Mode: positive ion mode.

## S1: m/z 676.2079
125.0597 4 C7H9O2+
139.0392 4
151.0389 93 C8H7O3+
167.0338 28 C8H7O4+
169.0495 100 C8H9O4+
295.0818 3
313.0923 5 C14H17O8+
514.0720 2
Identity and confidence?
Ion C28H38NO18+, likely [M+NH4]+ of C28H34O18; structure open. Elutes at 242 s.

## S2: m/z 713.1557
52.9651 3
81.0339 5 C5H5O+
85.0290 6 C4H5O2+
109.0280 3
127.0390 10 C6H7O3+
145.0493 6 C6H9O4+
159.0290 3
190.0459 3
303.0494 100 C15H11O7+
303.0822 6
465.1025 53 C21H21O12+
551.1066 4 C24H23O15+
Identity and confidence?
Ion C30H33O20+, likely [M+H]+ of C30H32O20; structure open. Class: Flavonoids. Elutes at 242 s.
Ranked candidates for C30H32O20 [M+H]+: 0.13 O=C(O)CC(=O)OCC1OC(Oc2c(-c3ccc(OC4OC(CO)C(O)C(O)C4O)c(O)c3)oc3cc(O)cc(O)c3c2=O)C(O)C(O)C1O | 0.11 O=C(O)CC(=O)OCC1OC(OCC2OC(Oc3c(-c4ccc(O)c(O)c4)oc4cc(O)cc(O)c4c3=O)C(O)C(O)C2O)C(O)C(O)C1O (in silico) | 0.03 O=C(O)CC(=O)OCC1OC(Oc2c(-c3ccc(O)c(OC4OC(CO)C(O)C(O)C4O)c3)oc3cc(O)cc(O)c3c2=O)C(O)C(O)C1O (in silico) | 0.73 something else

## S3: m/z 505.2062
67.0659 5
81.0342 6 C5H5O+
82.9128 6
85.0292 6 C4H5O2+
97.0290 8 C5H5O2+
109.0282 7 C6H5O2+
127.0388 10 C6H7O3+
133.0651 8 C9H9O+
137.0597 100 C8H9O2+
151.0753 50 C9H11O2+
161.0596 12 C10H9O2+
163.0750 8 C10H11O2+
175.0746 6 C11H11O2+
179.0699 59 C10H11O3+
264.8780 6
335.3682 8
335.4002 9
343.1078 6
403.4851 6
484.6706 7
Best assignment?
Composition C26H33O10+; not identified further. Elutes at 244 s.

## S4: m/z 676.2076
125.0597 4
139.0388 4
151.0388 93 C8H7O3+
167.0338 31 C8H7O4+
169.0493 100 C8H9O4+
295.0806 3
313.0912 5 C14H17O8+
Which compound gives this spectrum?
Ion C28H38NO18+, likely [M+NH4]+ of C28H34O18; structure open. Elutes at 244 s.

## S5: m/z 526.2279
85.0288 3
105.0338 100 C7H5O+
133.0649 9 C9H9O+
137.0597 3
151.0753 25 C9H11O2+
161.0598 4 C10H9O2+
163.0752 4
167.1072 3
179.0700 7 C10H11O3+
189.0912 2
197.0807 80 C10H13O4+
207.1016 2
299.1282 2
301.1070 12 C17H17O5+
317.1383 10 C18H21O5+
319.1169 21 C17H19O6+
481.1677 3
Identity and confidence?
Ion C25H36NO11+, likely [M+NH4]+ of C25H32O11; structure open. Elutes at 245 s.
Ranked candidates for C25H32O11 [M+NH4]+: 0.26 CCOC12CC3(C)OC(O1)C1(COC(=O)c4ccccc4)C2CC31OC1OC(CO)C(O)C(O)C1O | 0.74 something else

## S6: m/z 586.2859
82.9167 4
84.9877 5
85.0287 5 C4H5O2+
91.0546 8 C7H7+
95.0049 4
102.1028 4
133.0654 5 C9H9O+
137.0596 21 C8H9O2+
149.0602 11 C9H9O2+
151.0752 14 C9H11O2+
154.8465 5
161.0600 29 C10H9O2+
163.0753 20 C10H11O2+
165.0901 8
177.0545 18 C10H9O3+
179.0705 7 C10H11O3+
181.0863 26 C10H13O3+
189.0909 15 C12H13O2+
191.0704 10 C11H11O3+
207.1015 100 C12H15O3+
209.0806 85 C11H13O4+
219.1022 6 C13H15O3+
219.1275 5
225.1119 6 C12H17O4+
275.0920 5 C15H15O5+
287.1266 11 C17H19O4+
313.1433 14 C19H21O4+
331.1535 49 C19H23O5+
335.3806 6
343.1532 9
360.2630 5
531.6939 5
Best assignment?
Ion C28H44NO12+, likely [M+NH4]+ of C28H40O12; structure open. Elutes at 245 s.

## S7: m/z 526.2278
85.0289 2
105.0338 100 C7H5O+
121.0650 3
127.0390 2
133.0648 11 C9H9O+
137.0595 4 C8H9O2+
151.0752 27 C9H11O2+
161.0594 4 C10H9O2+
163.0751 5 C10H11O2+
179.0705 7 C10H11O3+
197.0807 74 C10H13O4+
299.1263 2
301.1065 10 C17H17O5+
317.1380 10 C18H21O5+
319.1173 19 C17H19O6+
What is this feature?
Ion C25H36NO11+, likely [M+NH4]+ of C25H32O11; structure open. Elutes at 246 s.
Ranked candidates for C25H32O11 [M+NH4]+: 0.26 CCOC12CC3(C)OC(O1)C1(COC(=O)c4ccccc4)C2CC31OC1OC(CO)C(O)C(O)C1O | 0.74 something else

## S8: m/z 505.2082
69.0340 3
81.0338 6 C5H5O+
85.0287 5 C4H5O2+
86.0968 4
99.0445 2
109.0284 5 C6H5O2+
127.0392 8 C6H7O3+
131.0336 3
131.0489 3
133.0646 9 C9H9O+
137.0597 100 C8H9O2+
147.0435 5 C9H7O2+
151.0754 41 C9H11O2+
161.0599 6 C10H9O2+
163.0750 9 C10H11O2+
165.0910 9 C10H13O2+
175.0749 6 C11H11O2+
177.0544 3
177.0904 4 C11H13O2+
179.0701 61 C10H11O3+
181.0852 2
189.0898 3
191.0700 4
193.0852 4
203.0697 4
217.0863 2
219.1013 3
229.0855 3
245.0802 2
273.1098 3
291.1245 3
297.1109 6 C18H17O4+
299.1276 2
325.1420 4
343.1119 3
343.1524 6
Annotation?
Composition C26H33O10+; not identified further. Elutes at 247 s.

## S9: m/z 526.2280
105.0338 100 C7H5O+
133.0647 9 C9H9O+
137.0601 2
151.0753 24 C9H11O2+
161.0593 3
179.0700 6 C10H11O3+
197.0807 63 C10H13O4+
299.1265 3
301.1070 9 C17H17O5+
317.1382 11 C18H21O5+
319.1172 18 C17H19O6+
Best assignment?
Ion C25H36NO11+, likely [M+NH4]+ of C25H32O11; structure open. Class: Prenol lipids. Elutes at 247 s.
Ranked candidates for C25H32O11 [M+NH4]+: 0.26 CCOC12CC3(C)OC(O1)C1(COC(=O)c4ccccc4)C2CC31OC1OC(CO)C(O)C(O)C1O | 0.74 something else

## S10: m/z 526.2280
85.0287 3
105.0338 100 C7H5O+
133.0647 8 C9H9O+
137.0597 4 C8H9O2+
145.0490 3
151.0753 21 C9H11O2+
161.0597 4
177.0551 2
179.0699 8 C10H11O3+
197.0807 74 C10H13O4+
273.1128 3
299.1273 5 C18H19O4+
301.1068 13 C17H17O5+
317.1374 16 C18H21O5+
319.1169 24 C17H19O6+
427.9395 2
526.2291 3 C25H36NO11+ (precursor)
What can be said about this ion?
Ion C25H36NO11+, likely [M+NH4]+ of C25H32O11; structure open. Elutes at 248 s.
Ranked candidates for C25H32O11 [M+NH4]+: 0.26 CCOC12CC3(C)OC(O1)C1(COC(=O)c4ccccc4)C2CC31OC1OC(CO)C(O)C(O)C1O | 0.74 something else

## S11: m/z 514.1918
59.8961 2
63.9971 2
81.0704 3
85.0289 6 C4H5O2+
121.0648 5 C8H9O+
137.0229 16 C7H5O3+
145.0497 5 C6H9O4+
147.0439 45 C9H7O2+
149.0594 25 C9H9O2+
151.0390 9 C8H7O3+
165.0545 100 C9H9O3+
167.0707 18 C9H11O3+
169.0492 8 C8H9O4+
176.0313 3
177.0546 52 C10H9O3+
193.0861 10 C11H13O3+
195.0651 96 C10H11O4+
211.0967 4
213.0755 4
269.9253 3
285.1332 6 C14H21O6+
321.7516 3
What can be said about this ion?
Ion C23H32NO12+, likely [M+NH4]+ of C23H28O12; structure open. Elutes at 251 s.

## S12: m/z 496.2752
71.0498 7 C4H7O+
81.0704 9 C6H9+
85.0289 13 C4H5O2+
91.0543 3
93.0703 82 C7H9+
95.0858 3
107.0858 19 C8H11+
109.1013 2
129.0546 10 C6H9O3+
135.1168 100 C10H15+
137.1324 10 C10H17+
147.0647 4 C6H11O4+
Identity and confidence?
Ion C22H42NO11+, likely [M+NH4]+ of C22H38O11; structure open. Elutes at 252 s.

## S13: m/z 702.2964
82.9094 2
82.9140 3
84.0277 2
85.0291 2
137.0596 16 C8H9O2+
145.0494 3
151.0753 15 C9H11O2+
155.9437 2
161.0598 4 C10H9O2+
163.0752 83 C10H11O2+
175.0751 2
177.0909 97 C11H13O2+
189.0902 6
195.1015 6 C11H15O3+
221.1170 66 C13H17O3+
285.1121 3
287.1281 20 C17H19O4+
299.1274 4 C18H19O4+
311.1273 4 C19H19O4+
313.1431 21 C19H21O4+
331.1537 100 C19H23O5+
335.4088 3
343.1540 21 C20H23O5+
435.9933 2
670.5764 3
Which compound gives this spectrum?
Ion C32H48NO16+, likely [M+NH4]+ of C32H44O16; structure open. Elutes at 256 s.

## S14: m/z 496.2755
57.0342 5 C3H5O+
69.0706 3
71.0498 35 C4H7O+
75.0446 6 C3H7O2+
79.0548 3
81.0704 6 C6H9+
83.0496 8 C5H7O+
85.0289 100 C4H5O2+
93.0703 49 C7H9+
95.0495 4 C6H7O+
95.0859 13 C7H11+
97.0286 5 C5H5O2+
107.0858 62 C8H11+
109.1012 4 C8H13+
111.0444 7 C6H7O2+
121.1013 4 C9H13+
127.0392 9 C6H7O3+
129.0547 85 C6H9O3+
133.1011 4
135.1168 75 C10H15+
145.0494 8 C6H9O4+
147.0651 42 C6H11O4+
147.1164 4
153.0179 10 C7H5O4+
153.1273 6 C10H17O+
159.1163 4 C12H15+
163.0601 3
171.0285 3
177.1273 6 C12H17O+
255.0857 5 C12H15O6+
263.1634 5 C16H23O3+
273.0967 6
281.1740 3
297.0601 3
309.1177 9 C12H21O9+
315.0713 4
Best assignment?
Ion C22H42NO11+, likely [M+NH4]+ of C22H38O11; structure open. Elutes at 257 s.

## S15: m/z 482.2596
69.0341 5 C4H5O+
69.0705 2
71.0498 5 C4H7O+
81.0704 2
85.0290 6 C4H5O2+
87.0445 12 C4H7O2+
93.0704 4 C7H9+
95.0859 3
97.0288 15 C5H5O2+
107.0858 5 C8H11+
109.1013 3
115.0391 46 C5H7O3+
119.0857 4 C9H11+
125.1325 7 C9H17+
127.0388 3
133.0495 49 C5H9O4+
135.1168 17 C10H15+
145.0493 6 C6H9O4+
153.1273 100 C10H17O+
165.1269 5 C11H17O+
173.0960 2
177.1268 5 C12H17O+
195.1382 4
219.1377 2
231.1384 3
241.0706 3
249.1484 3
259.0807 3
261.1489 3
267.1587 3
277.0913 2
285.1694 6 C15H25O5+
295.1027 4 C11H19O9+
297.1693 3
315.1797 9 C16H27O6+
333.1908 3
Identity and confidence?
Ion C21H40NO11+, likely [M+NH4]+ of C21H36O11; structure open. Elutes at 258 s.

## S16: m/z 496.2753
71.0497 39 C4H7O+
75.0446 7 C3H7O2+
81.0704 11 C6H9+
83.0497 9 C5H7O+
85.0289 100 C4H5O2+
93.0703 31 C7H9+
95.0859 17 C7H11+
98.1153 7
107.0858 37 C8H11+
111.0445 8 C6H7O2+
127.0393 14 C6H7O3+
129.0546 73 C6H9O3+
131.0856 6 C10H11+
135.1167 62 C10H15+
147.0652 40 C6H11O4+
151.0380 7
153.0181 18 C7H5O4+
153.1275 20 C10H17O+
154.1305 8
185.0755 6
439.5396 7
458.1904 7
What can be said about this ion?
Ion C22H42NO11+, likely [M+NH4]+ of C22H38O11; structure open. Elutes at 258 s.

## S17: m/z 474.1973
107.0858 39 C8H11+
125.0962 100 C8H13O+
127.0391 3
153.0181 48 C7H5O4+
171.0287 13 C7H7O5+
297.0604 10 C13H13O8+
315.0706 21 C13H15O9+
428.1661 8
Best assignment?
Ion C21H32NO11+, likely [M+NH4]+ of C21H28O11; structure open. Elutes at 259 s.

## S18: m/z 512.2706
71.0497 3
81.0704 2
85.0289 19 C4H5O2+
93.0704 3
97.0287 3
107.0857 2
127.0389 9 C6H7O3+
135.1168 9 C10H15+
145.0495 25 C6H9O4+
151.0753 6 C9H11O2+
153.1272 100 C10H17O+
163.0600 9 C6H11O5+
179.0700 22 C10H11O3+
297.1119 3
325.1127 2
Best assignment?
Ion C22H42NO12+, likely [M+NH4]+ of C22H38O12; structure open. Elutes at 259 s.

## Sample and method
Species: Paeonia
MS platform: Orbitrap Fusion
Material: stem
Setting: botanical garden, adult live plants
Project: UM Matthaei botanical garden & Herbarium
